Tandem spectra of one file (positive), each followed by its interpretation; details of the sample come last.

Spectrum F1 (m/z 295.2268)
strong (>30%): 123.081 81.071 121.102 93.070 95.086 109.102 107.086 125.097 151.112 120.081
Tentative: FA 18:3;O (C18H30O3, [M+H]+). Elutes at 12.0 min.
Peaks: 81.071 C6H9+; 93.070 C7H9+; 95.086 C7H11+; 107.086 C8H11+; 109.102 C8H13+; 121.102 C9H13+; 123.081 C8H11O+; 125.097 C8H13O+; 151.112 C10H15O+

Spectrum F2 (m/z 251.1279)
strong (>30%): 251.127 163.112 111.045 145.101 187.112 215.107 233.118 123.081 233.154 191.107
The ion is C14H19O4+. (p = 0.99). Elutes at 12.0 min.
Peaks: 111.045 C6H7O2+; 123.081 C8H11O+; 145.101 C11H13+; 163.112 C11H15O+; 187.112 C13H15O+; 191.107 C12H15O2+; 215.107 C14H15O2+; 233.118 C14H17O3+; 251.127 C14H19O4+ (precursor)

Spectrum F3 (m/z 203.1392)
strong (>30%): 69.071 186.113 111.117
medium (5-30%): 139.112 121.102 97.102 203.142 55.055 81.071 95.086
The ion is C9H19N2O3+. (p = 0.93). Elutes at 12.1 min.
Peaks: 55.055 C4H7+; 69.071 C5H9+; 81.071 C6H9+; 95.086 C7H11+; 97.102 C7H13+; 111.117 C8H15+; 186.113 C9H16NO3+; 203.142 C9H19N2O3+ (precursor)

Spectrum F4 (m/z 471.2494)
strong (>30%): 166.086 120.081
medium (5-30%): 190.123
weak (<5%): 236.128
The ion is C26H35N2O6+. (p = 1.00). Elutes at 12.1 min.
Possible structures for C13H17NO3 [2M+H]+ (probability): 0.30 Phe-C4:0, CCCC(=O)NC(Cc1ccccc1)C(=O)O; 0.19 2-(2-methylpropanoylamino)-3-phenylpropanoic acid, CC(C)C(=O)NC(Cc1ccccc1)C(=O)O; 0.51 something else
Peaks: 120.081 C8H10N+; 166.086 C9H12NO2+; 190.123 C12H16NO+; 236.128 C13H18NO3+

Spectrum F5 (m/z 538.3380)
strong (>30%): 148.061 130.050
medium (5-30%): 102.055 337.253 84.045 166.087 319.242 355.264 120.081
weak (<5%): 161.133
Ion C29H48NO8+, likely [M+H]+ of C29H47NO8; structure open. (p = 0.95). Elutes at 12.2 min.
Peaks: 84.045 C4H6NO+; 102.055 C4H8NO2+; 120.081 C8H10N+; 130.050 C5H8NO3+; 148.061 C5H10NO4+; 161.133 C12H17+; 166.087 C9H12NO2+; 355.264 C24H35O2+

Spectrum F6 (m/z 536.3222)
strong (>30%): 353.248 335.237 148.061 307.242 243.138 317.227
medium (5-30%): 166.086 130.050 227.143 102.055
Ion C29H46NO8+, likely [M+H]+ of C29H45NO8; structure open. (p = 0.91). Elutes at 12.2 min.
Peaks: 102.055 C4H8NO2+; 130.050 C5H8NO3+; 148.061 C5H10NO4+; 166.086 C9H12NO2+; 227.143 C16H19O+; 243.138 C16H19O2+; 307.242 C23H31+; 353.248 C24H33O2+

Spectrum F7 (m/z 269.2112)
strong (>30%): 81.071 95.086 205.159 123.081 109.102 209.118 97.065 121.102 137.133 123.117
The ion is C16H29O3+. (p = 0.96). Elutes at 12.2 min.
Peaks: 81.071 C6H9+; 95.086 C7H11+; 97.065 C6H9O+; 109.102 C8H13+; 121.102 C9H13+; 123.081 C8H11O+; 123.117 C9H15+; 137.133 C10H17+; 205.159 C14H21O+

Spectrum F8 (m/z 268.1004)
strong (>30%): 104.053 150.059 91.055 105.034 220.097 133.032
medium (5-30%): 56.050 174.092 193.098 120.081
[M+H]+ of C13H17NO3S; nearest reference CSCCC(NC(=O)Cc1ccccc1)C(=O)O, or a close isomer. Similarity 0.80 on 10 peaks. Elutes at 12.2 min.
Peaks: 56.050 C3H6N+; 91.055 C7H7+; 104.053 C4H10NS+; 133.032 C5H9O2S+; 150.059 C5H12NO2S+; 174.092 C11H12NO+; 220.097 C12H14NO3+

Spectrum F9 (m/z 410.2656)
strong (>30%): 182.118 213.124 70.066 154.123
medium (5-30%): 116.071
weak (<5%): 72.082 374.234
Ion C21H36N3O5+, likely [M+H]+ of C21H35N3O5; structure open. (p = 0.94). Elutes at 12.2 min.
Peaks: 70.066 C4H8N+; 116.071 C5H10NO2+; 154.123 C9H16NO+; 182.118 C10H16NO2+; 213.124 C10H17N2O3+

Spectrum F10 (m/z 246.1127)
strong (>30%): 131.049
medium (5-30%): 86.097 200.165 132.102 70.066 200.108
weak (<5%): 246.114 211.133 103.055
The ion is C14H16NO3+. Class: Carboxylic acids and derivatives. (p = 0.98). Elutes at 12.2 min.
Peaks: 70.066 C4H8N+; 131.049 C9H7O+; 200.108 C13H14NO+; 246.114 C14H16NO3+ (precursor)

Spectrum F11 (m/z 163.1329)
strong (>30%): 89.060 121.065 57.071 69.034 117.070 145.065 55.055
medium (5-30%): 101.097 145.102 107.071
Ion C8H19O3+, likely [M+H]+ of C8H18O3; structure open. (p = 0.90). Elutes at 12.3 min.
Possible structures for C8H18O3 [M+H]+ (probability): 0.11 CC(O)CCOCCC(C)O; 0.03 CCOC(OCCO)C(C)C (in silico); 0.86 something else
Peaks: 55.055 C4H7+; 57.071 C4H9+; 69.034 C4H5O+; 89.060 C4H9O2+; 101.097 C6H13O+; 107.071 C4H11O3+

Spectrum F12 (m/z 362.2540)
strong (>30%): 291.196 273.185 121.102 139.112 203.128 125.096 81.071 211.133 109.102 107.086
Ion C18H36NO6+, likely [M+NH4]+ of C18H32O6; structure open. (p = 0.97). Elutes at 12.3 min.
Possible structures for C18H32O6 [M+NH4]+ (probability): 0.12 delta14-10-PhytoF, CCC(O)C=CC1OC(C(O)CCCCCCCC(=O)O)CC1O; 0.07 delta14-9-PhytoF, CCC(O)C=CC(O)C1CC(O)C(CCCCCCCC(=O)O)O1; 0.04 FA 18:2+4O, CCC(O)C1CC(O)C(C=CC(O)CCCCCCCC(=O)O)O1; 0.03 9-hydroxy-10-oxooctadecanedioic acid, O=C(O)CCCCCCCC(=O)C(O)CCCCCCCC(=O)O; 0.74 something else
Peaks: 81.071 C6H9+; 107.086 C8H11+; 109.102 C8H13+; 121.102 C9H13+; 125.096 C8H13O+; 139.112 C9H15O+; 203.128 C10H19O4+; 273.185 C18H25O2+; 291.196 C18H27O3+

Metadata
Organism: Mus musculus
MS platform: Q-Exactive
Study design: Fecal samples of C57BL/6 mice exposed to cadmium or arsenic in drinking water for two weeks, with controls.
Time: 2 weeks exposure
Strain: C57BL/6
Material: feces
Method: nanoLC Q-Exactive positive DDA
Medium: drinking water
Dataset: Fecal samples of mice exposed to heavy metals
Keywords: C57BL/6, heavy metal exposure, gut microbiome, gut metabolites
